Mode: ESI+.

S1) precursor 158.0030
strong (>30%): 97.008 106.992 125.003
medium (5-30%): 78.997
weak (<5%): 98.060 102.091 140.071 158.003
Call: Unknown. Retention time: 1.4 min.

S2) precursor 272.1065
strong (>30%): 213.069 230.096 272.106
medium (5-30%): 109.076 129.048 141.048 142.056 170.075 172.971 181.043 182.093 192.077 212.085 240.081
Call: Likely formula C11H17N3O3S ([M+H]+, ion C11H18N3O3S+). Likely class: Carboxylic acids and derivatives. Retention time: 1.5 min.
Peak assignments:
272.106: precursor
240.081: C10H14N3O2S+ (CH4O lost)
230.096: C9H16N3O2S+ (C2H2O lost)
213.069: C9H13N2O2S+ (C2H5NO lost)
212.085: C9H14N3OS+ (C2H4O2 lost)
192.077: C9H10N3O2+ (C2H8OS lost)
182.093: C8H12N3O2+ (C3H6OS lost)
181.043: C8H9N2OS+ (C3H9NO2 lost)
170.075: C7H12N3S+ (C4H6O3 lost)
141.048: C6H9N2S+ (C5H9NO3 lost)
129.048: C5H9N2S+ (C6H9NO3 lost)
109.076: C6H9N2+ (C5H9NO3S lost)
Candidates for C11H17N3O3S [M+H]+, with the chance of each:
COC(=O)C(Cc1c(SC)ncn1C)NC(C)=O (in silico), p=11%
not listed, p=89%

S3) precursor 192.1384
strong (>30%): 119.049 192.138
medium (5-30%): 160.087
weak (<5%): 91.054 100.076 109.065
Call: The ion is C12H18NO+. Likely class: Benzene and substituted derivatives. Retention time: 1.5 min.
Peak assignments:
192.138: precursor
119.049: C8H7O+ (C4H11N lost)
100.076: C5H10NO+ (C7H8 lost)

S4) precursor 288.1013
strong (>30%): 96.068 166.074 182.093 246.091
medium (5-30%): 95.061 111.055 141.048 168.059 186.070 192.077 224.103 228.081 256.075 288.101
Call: Likely formula C11H17N3O4S ([M+H]+, ion C11H18N3O4S+). Likely class: Carboxylic acids and derivatives. Retention time: 1.5 min.
Peak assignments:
288.101: precursor
256.075: C10H14N3O3S+ (CH4O lost)
246.091: C9H16N3O3S+ (C2H2O lost)
228.081: C9H14N3O2S+ (C2H4O2 lost)
224.103: C10H14N3O3+ (CH4OS lost)
192.077: C9H10N3O2+ (C2H8O2S lost)
186.070: C7H12N3OS+ (C4H6O3 lost)
182.093: C8H12N3O2+ (C3H6O2S lost)
168.059: C7H10N3S+ (C4H8O4 lost)
166.074: C8H10N2O2+•
141.048: C6H9N2S+ (C5H9NO4 lost)
111.055: C5H7N2O+ (C6H11NO3S lost)
95.061: C5H7N2+ (C6H11NO4S lost)

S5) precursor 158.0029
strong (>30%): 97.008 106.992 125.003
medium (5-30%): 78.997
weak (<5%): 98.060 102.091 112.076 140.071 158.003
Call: Unassigned. Retention time: 1.5 min.

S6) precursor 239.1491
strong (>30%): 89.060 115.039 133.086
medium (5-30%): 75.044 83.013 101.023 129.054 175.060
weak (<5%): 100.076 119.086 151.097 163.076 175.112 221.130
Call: Likely formula C10H22O6 ([M+H]+, ion C10H23O6+). Retention time: 1.6 min.
Peak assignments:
133.086: C6H13O3+ (C4H10O3 lost)
129.054: C6H9O3+ (C4H14O3 lost)
115.039: C5H7O3+ (C5H16O3 lost)
101.023: C4H5O3+ (C6H18O3 lost)
89.060: C4H9O2+ (C6H14O4 lost)
83.013: C4H3O2+ (C6H20O4 lost)
75.044: C3H7O2+ (C7H16O4 lost)

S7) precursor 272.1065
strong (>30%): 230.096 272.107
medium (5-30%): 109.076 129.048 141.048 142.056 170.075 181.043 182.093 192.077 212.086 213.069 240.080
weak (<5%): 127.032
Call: Likely formula C11H17N3O3S ([M+H]+, ion C11H18N3O3S+). Likely class: Carboxylic acids and derivatives. Retention time: 1.6 min.
Peak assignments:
272.107: precursor
240.080: C10H14N3O2S+ (CH4O lost)
230.096: C9H16N3O2S+ (C2H2O lost)
213.069: C9H13N2O2S+ (C2H5NO lost)
212.086: C9H14N3OS+ (C2H4O2 lost)
192.077: C9H10N3O2+ (C2H8OS lost)
182.093: C8H12N3O2+ (C3H6OS lost)
181.043: C8H9N2OS+ (C3H9NO2 lost)
170.075: C7H12N3S+ (C4H6O3 lost)
141.048: C6H9N2S+ (C5H9NO3 lost)
129.048: C5H9N2S+ (C6H9NO3 lost)
127.032: C5H7N2S+ (C6H11NO3 lost)
109.076: C6H9N2+ (C5H9NO3S lost)
Candidates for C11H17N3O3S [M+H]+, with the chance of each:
COC(=O)C(Cc1c(SC)ncn1C)NC(C)=O (in silico), p=11%
not listed, p=89%

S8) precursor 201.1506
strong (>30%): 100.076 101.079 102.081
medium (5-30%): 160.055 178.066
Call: No annotation. Retention time: 1.6 min.

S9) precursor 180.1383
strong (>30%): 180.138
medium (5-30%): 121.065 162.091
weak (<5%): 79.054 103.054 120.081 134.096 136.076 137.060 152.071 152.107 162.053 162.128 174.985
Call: The ion is C11H18NO+. Retention time: 1.6 min.
Peak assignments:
180.138: precursor
162.128: C11H16N+ (H2O lost)
152.107: C9H14NO+ (C2H4 lost)
136.076: C8H10NO+ (C3H8 lost)
134.096: C9H12N+ (C2H6O lost)
121.065: C8H9O+ (C3H9N lost)
120.081: C8H10N+ (C3H8O lost)
103.054: C8H7+ (C3H11NO lost)
79.054: C6H7+ (C5H11NO lost)

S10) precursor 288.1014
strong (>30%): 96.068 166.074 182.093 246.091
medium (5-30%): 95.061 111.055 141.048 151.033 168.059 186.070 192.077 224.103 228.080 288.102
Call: Likely formula C11H17N3O4S ([M+H]+, ion C11H18N3O4S+). Likely class: Carboxylic acids and derivatives. Retention time: 1.6 min.
Peak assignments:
288.102: precursor
246.091: C9H16N3O3S+ (C2H2O lost)
228.080: C9H14N3O2S+ (C2H4O2 lost)
224.103: C10H14N3O3+ (CH4OS lost)
192.077: C9H10N3O2+ (C2H8O2S lost)
186.070: C7H12N3OS+ (C4H6O3 lost)
182.093: C8H12N3O2+ (C3H6O2S lost)
168.059: C7H10N3S+ (C4H8O4 lost)
166.074: C8H10N2O2+•
151.033: C7H7N2S+ (C4H11NO4 lost)
141.048: C6H9N2S+ (C5H9NO4 lost)
111.055: C5H7N2O+ (C6H11NO3S lost)
95.061: C5H7N2+ (C6H11NO4S lost)

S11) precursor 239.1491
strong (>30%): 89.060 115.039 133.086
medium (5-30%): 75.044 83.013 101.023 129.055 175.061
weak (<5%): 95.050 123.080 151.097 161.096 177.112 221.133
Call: Likely formula C10H22O6 ([M+H]+, ion C10H23O6+). Retention time: 1.7 min.
Peak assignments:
133.086: C6H13O3+ (C4H10O3 lost)
129.055: C6H9O3+ (C4H14O3 lost)
115.039: C5H7O3+ (C5H16O3 lost)
101.023: C4H5O3+ (C6H18O3 lost)
89.060: C4H9O2+ (C6H14O4 lost)
83.013: C4H3O2+ (C6H20O4 lost)
75.044: C3H7O2+ (C7H16O4 lost)

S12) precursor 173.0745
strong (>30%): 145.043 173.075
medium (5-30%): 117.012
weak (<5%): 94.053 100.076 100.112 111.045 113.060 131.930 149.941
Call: Likely formula C7H12N2OS ([M+H]+, ion C7H13N2OS+). Retention time: 1.7 min.
Peak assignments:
173.075: precursor
145.043: C5H9N2OS+ (C2H4 lost)
117.012: C3H5N2OS+ (C4H8 lost)
100.076: C5H10NO+ (C2H3NS lost)

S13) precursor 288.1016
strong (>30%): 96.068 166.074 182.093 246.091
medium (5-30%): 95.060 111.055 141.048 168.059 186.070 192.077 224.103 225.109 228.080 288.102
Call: Likely formula C11H17N3O4S ([M+H]+, ion C11H18N3O4S+). Likely class: Carboxylic acids and derivatives. Retention time: 1.7 min.
Peak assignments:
288.102: precursor
246.091: C9H16N3O3S+ (C2H2O lost)
228.080: C9H14N3O2S+ (C2H4O2 lost)
224.103: C10H14N3O3+ (CH4OS lost)
192.077: C9H10N3O2+ (C2H8O2S lost)
186.070: C7H12N3OS+ (C4H6O3 lost)
182.093: C8H12N3O2+ (C3H6O2S lost)
168.059: C7H10N3S+ (C4H8O4 lost)
166.074: C8H10N2O2+•
141.048: C6H9N2S+ (C5H9NO4 lost)
111.055: C5H7N2O+ (C6H11NO3S lost)
95.060: C5H7N2+ (C6H11NO4S lost)

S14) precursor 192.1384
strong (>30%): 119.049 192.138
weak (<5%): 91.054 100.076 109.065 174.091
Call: [M+H]+, C12H17NO, CCN(CC)C(=O)c1cccc(C)c1, DEET [level 2]. (Benzene and substituted derivatives). Retention time: 1.8 min.
Peak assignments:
192.138: precursor
119.049: C8H7O+ (piece *C(=O)c1cccc(C)c1)
109.065: C7H9O+ (C5H9N lost)
100.076: C5H10NO+ (piece *C(=O)N(CC)CC)
91.054: C7H7+ (piece *c1cccc(C)c1)

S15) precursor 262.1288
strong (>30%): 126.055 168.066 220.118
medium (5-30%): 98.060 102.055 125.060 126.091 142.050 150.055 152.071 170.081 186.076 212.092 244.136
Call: The ion is C11H20NO6+. Retention time: 1.8 min.
Peak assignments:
220.118: C9H18NO5+ (C2H2O lost)
212.092: C10H14NO4+ (CH6O2 lost)
186.076: C8H12NO4+ (C3H8O2 lost)
170.081: C8H12NO3+ (C3H8O3 lost)
168.066: C8H10NO3+ (C3H10O3 lost)
152.071: C8H10NO2+ (C3H10O4 lost)
150.055: C8H8NO2+ (C3H12O4 lost)
142.050: C6H8NO3+ (C5H12O3 lost)
126.091: C7H12NO+ (C4H8O5 lost)
126.055: C6H8NO2+ (C5H12O4 lost)
125.060: C7H9O2+ (C4H11NO4 lost)
102.055: C4H8NO2+ (C7H12O4 lost)
98.060: C5H8NO+ (C6H12O5 lost)

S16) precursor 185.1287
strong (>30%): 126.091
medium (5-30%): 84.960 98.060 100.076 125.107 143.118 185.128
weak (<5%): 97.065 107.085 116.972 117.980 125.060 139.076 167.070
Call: The ion is C9H17N2O2+. Retention time: 1.8 min.
Peak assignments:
185.128: precursor
143.118: C7H15N2O+ (C2H2O lost)
126.091: C7H12NO+ (C2H5NO lost)
125.107: C7H13N2+ (C2H4O2 lost)
100.076: C5H10NO+ (C4H7NO lost)
98.060: C5H8NO+ (C4H9NO lost)

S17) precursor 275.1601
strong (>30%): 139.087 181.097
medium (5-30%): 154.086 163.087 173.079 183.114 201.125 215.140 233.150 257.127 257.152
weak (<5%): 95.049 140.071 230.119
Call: The ion is C12H23N2O5+. Retention time: 1.8 min.
Peak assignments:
233.150: C10H21N2O4+ (C2H2O lost)
215.140: C10H19N2O3+ (C2H4O2 lost)
181.097: C9H13N2O2+ (C3H10O3 lost)
163.087: C9H11N2O+ (C3H12O4 lost)
154.086: C8H12NO2+ (C4H11NO3 lost)
140.071: C7H10NO2+ (C5H13NO3 lost)
139.087: C7H11N2O+ (C5H12O4 lost)
95.049: C6H7O+ (C6H16N2O4 lost)

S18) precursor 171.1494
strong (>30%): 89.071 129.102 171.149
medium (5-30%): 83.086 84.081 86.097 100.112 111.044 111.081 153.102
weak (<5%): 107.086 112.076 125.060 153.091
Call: Likely formula C9H18N2O ([M+H]+, ion C9H19N2O+). Retention time: 1.8 min.
Peak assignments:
171.149: precursor
129.102: C6H13N2O+ (C3H6 lost)
112.076: C6H10NO+ (C3H9N lost)
111.081: C7H11O+ (C2H8N2 lost)
100.112: C6H14N+ (C3H5NO lost)
89.071: C3H9N2O+ (C6H10 lost)
86.097: C5H12N+ (C4H7NO lost)
84.081: C5H10N+ (C4H9NO lost)
83.086: C6H11+ (C3H8N2O lost)
Candidates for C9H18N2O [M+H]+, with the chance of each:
N-(4-aminobutyl)-3-methylbut-2-enamide, CC(C)=CC(=O)NCCCCN, p=15%
2-amino-N-cyclohexylpropanamide, CC(N)C(=O)NC1CCCCC1, p=8%
not listed, p=77%

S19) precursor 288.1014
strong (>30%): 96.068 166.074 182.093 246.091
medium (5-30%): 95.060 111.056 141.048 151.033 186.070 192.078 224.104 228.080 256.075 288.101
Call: Likely formula C11H17N3O4S ([M+H]+, ion C11H18N3O4S+). Retention time: 1.9 min.
Peak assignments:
288.101: precursor
256.075: C10H14N3O3S+ (CH4O lost)
246.091: C9H16N3O3S+ (C2H2O lost)
228.080: C9H14N3O2S+ (C2H4O2 lost)
224.104: C10H14N3O3+ (CH4OS lost)
192.078: C9H10N3O2+ (C2H8O2S lost)
186.070: C7H12N3OS+ (C4H6O3 lost)
182.093: C8H12N3O2+ (C3H6O2S lost)
166.074: C8H10N2O2+•
151.033: C7H7N2S+ (C4H11NO4 lost)
141.048: C6H9N2S+ (C5H9NO4 lost)
111.056: C5H7N2O+ (C6H11NO3S lost)
95.060: C5H7N2+ (C6H11NO4S lost)

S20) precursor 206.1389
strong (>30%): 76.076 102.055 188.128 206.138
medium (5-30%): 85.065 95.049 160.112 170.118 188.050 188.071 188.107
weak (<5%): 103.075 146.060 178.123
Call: Formula C9H19NO4, ion [M+H]+. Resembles Dexpanthenol (CC(C)(CO)C(O)C(=O)NCCCO) but not peak for peak; possibly an isomer. (Fatty Acyls). Retention time: 1.9 min.
Peak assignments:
206.138: precursor
188.128: C9H18NO3+ (H2O lost)
170.118: C9H16NO2+ (2 H2O lost)
103.075: C5H11O2+ (C4H9NO2 lost)
102.055: C4H8NO2+ (C5H12O2 lost)
95.049: C6H7O+ (C3H13NO3 lost)
85.065: C5H9O+ (C4H11NO3 lost)
76.076: C3H10NO+ (C6H10O3 lost)

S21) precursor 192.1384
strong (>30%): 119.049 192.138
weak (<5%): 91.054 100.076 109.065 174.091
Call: The ion is C12H18NO+. Likely class: Benzene and substituted derivatives. Retention time: 1.9 min.
Peak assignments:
192.138: precursor
119.049: C8H7O+ (C4H11N lost)
100.076: C5H10NO+ (C7H8 lost)

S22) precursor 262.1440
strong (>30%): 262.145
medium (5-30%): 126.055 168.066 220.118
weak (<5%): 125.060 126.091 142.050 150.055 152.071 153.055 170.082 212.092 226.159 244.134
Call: The ion is C15H20NO3+. Retention time: 1.9 min.
Peak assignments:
262.145: precursor
244.134: C15H18NO2+ (H2O lost)
170.082: C8H12NO3+ (C7H8 lost)
168.066: C8H10NO3+ (C7H10 lost)
153.055: C8H9O3+ (C7H11N lost)
152.071: C8H10NO2+ (C7H10O lost)
150.055: C8H8NO2+ (C7H12O lost)
142.050: C6H8NO3+ (C9H12 lost)
126.091: C7H12NO+ (C8H8O2 lost)
126.055: C6H8NO2+ (C9H12O lost)
125.060: C7H9O2+ (C8H11NO lost)

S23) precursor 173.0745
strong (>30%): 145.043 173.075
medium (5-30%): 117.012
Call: Likely formula C7H12N2OS ([M+H]+, ion C7H13N2OS+). Retention time: 1.9 min.
Peak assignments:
173.075: precursor
145.043: C5H9N2OS+ (C2H4 lost)
117.012: C3H5N2OS+ (C4H8 lost)
Candidates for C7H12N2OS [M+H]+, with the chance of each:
3-ethyl-2-ethylimino-1,3-thiazolidin-4-one, CCN=C1SCC(=O)N1CC, p=13%
1,3-diethyl-2-sulfanylideneimidazolidin-4-one, CCN1CC(=O)N(CC)C1=S, p=9%
not listed, p=78%

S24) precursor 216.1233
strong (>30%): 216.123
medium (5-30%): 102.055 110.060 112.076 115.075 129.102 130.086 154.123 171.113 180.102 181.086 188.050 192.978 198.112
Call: The ion is C10H18NO4+. Retention time: 1.9 min.
Peak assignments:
216.123: precursor
198.112: C10H16NO3+ (H2O lost)
181.086: C10H13O3+ (H2O + NH3 lost)
180.102: C10H14NO2+ (2 H2O lost)
154.123: C9H16NO+ (CH2O3 lost)
130.086: C6H12NO2+ (C4H6O2 lost)
115.075: C6H11O2+ (C4H7NO2 lost)
112.076: C6H10NO+ (C4H8O3 lost)
110.060: C6H8NO+ (C4H10O3 lost)
102.055: C4H8NO2+ (C6H10O2 lost)

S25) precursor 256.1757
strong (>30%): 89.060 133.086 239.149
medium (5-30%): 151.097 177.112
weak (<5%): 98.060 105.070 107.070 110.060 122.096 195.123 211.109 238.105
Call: Best structure, with high confidence: pentaethylene glycol, OCCOCCOCCOCCOCCO (C10H22O6, [M+NH4]+). Likely class: Organooxygen compounds. Retention time: 1.9 min.
Peak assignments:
239.149: C10H23O6+ (NH3 lost)
195.123: C8H19O5+ (piece *OCCOCCOCCOCCO)
177.112: C8H17O4+ (piece *CCOCCOCCOCCO)
151.097: C6H15O4+ (piece *OCCOCCOCCO)
133.086: C6H13O3+ (piece *CCOCCOCCO)
89.060: C4H9O2+ (piece *CCOCCO)
Candidates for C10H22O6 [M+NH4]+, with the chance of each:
pentaethylene glycol, OCCOCCOCCOCCOCCO, p=91%
not listed, p=9%

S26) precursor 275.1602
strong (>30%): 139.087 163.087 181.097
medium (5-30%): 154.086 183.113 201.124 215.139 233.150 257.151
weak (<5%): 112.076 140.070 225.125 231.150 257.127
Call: The ion is C12H23N2O5+. Retention time: 1.9 min.
Peak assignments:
233.150: C10H21N2O4+ (C2H2O lost)
215.139: C10H19N2O3+ (C2H4O2 lost)
201.124: C9H17N2O3+ (C3H6O2 lost)
183.113: C9H15N2O2+ (C3H8O3 lost)
181.097: C9H13N2O2+ (C3H10O3 lost)
163.087: C9H11N2O+ (C3H12O4 lost)
154.086: C8H12NO2+ (C4H11NO3 lost)
140.070: C7H10NO2+ (C5H13NO3 lost)
139.087: C7H11N2O+ (C5H12O4 lost)

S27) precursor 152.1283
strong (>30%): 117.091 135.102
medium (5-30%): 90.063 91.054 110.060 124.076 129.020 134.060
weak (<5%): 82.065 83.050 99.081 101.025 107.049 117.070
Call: Likely formula C6H14O3 ([M+NH4]+, ion C6H18NO3+). Retention time: 1.9 min.
Peak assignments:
135.102: C6H15O3+ (NH3 lost)
117.091: C6H13O2+ (H2O + NH3 lost)
Candidates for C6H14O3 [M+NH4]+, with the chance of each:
Trimethylolpropane, CCC(CO)(CO)CO, p=25%
1,1'-oxydi-2-propanol, CC(O)COCC(C)O, p=13%
3-(3-hydroxypropoxy)propan-1-ol, OCCCOCCCO, p=3%
not listed, p=59%

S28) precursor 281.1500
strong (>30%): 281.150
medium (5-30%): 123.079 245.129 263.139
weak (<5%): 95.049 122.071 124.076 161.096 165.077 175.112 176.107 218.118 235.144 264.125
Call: The ion is C14H21N2O4+. Retention time: 1.9 min.
Peak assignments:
281.150: precursor
263.139: C14H19N2O3+ (H2O lost)
245.129: C14H17N2O2+ (2 H2O lost)
235.144: C13H19N2O2+ (CH2O2 lost)
218.118: C13H16NO2+ (CH5NO2 lost)
176.107: C11H14NO+ (C3H7NO3 lost)
175.112: C12H15O+ (C2H6N2O3 lost)
161.096: C11H13O+ (C3H8N2O3 lost)
124.076: C7H10NO+ (C7H11NO3 lost)
95.049: C6H7O+ (C8H14N2O3 lost)

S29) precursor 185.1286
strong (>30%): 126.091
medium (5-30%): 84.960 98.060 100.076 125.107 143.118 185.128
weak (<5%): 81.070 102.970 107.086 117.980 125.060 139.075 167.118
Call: The ion is C9H17N2O2+. Likely class: Pyrrolidines. Retention time: 1.9 min.
Peak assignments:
185.128: precursor
143.118: C7H15N2O+ (C2H2O lost)
126.091: C7H12NO+ (C2H5NO lost)
125.107: C7H13N2+ (C2H4O2 lost)
100.076: C5H10NO+ (C4H7NO lost)
98.060: C5H8NO+ (C4H9NO lost)

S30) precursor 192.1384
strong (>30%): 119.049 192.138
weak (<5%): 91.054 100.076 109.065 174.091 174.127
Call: The ion is C12H18NO+. Likely class: Benzene and substituted derivatives. Retention time: 2.0 min.
Peak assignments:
192.138: precursor
119.049: C8H7O+ (C4H11N lost)
100.076: C5H10NO+ (C7H8 lost)

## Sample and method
Source given for the study: environmental samples
Instrument: Q Exactive
Study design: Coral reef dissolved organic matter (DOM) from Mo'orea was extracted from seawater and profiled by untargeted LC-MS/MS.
Material: seawater DOM (PPL extract)
Setting: coral reef, Mo'orea
Method: Q Exactive LC-MS/MS, PPL extract
Dataset: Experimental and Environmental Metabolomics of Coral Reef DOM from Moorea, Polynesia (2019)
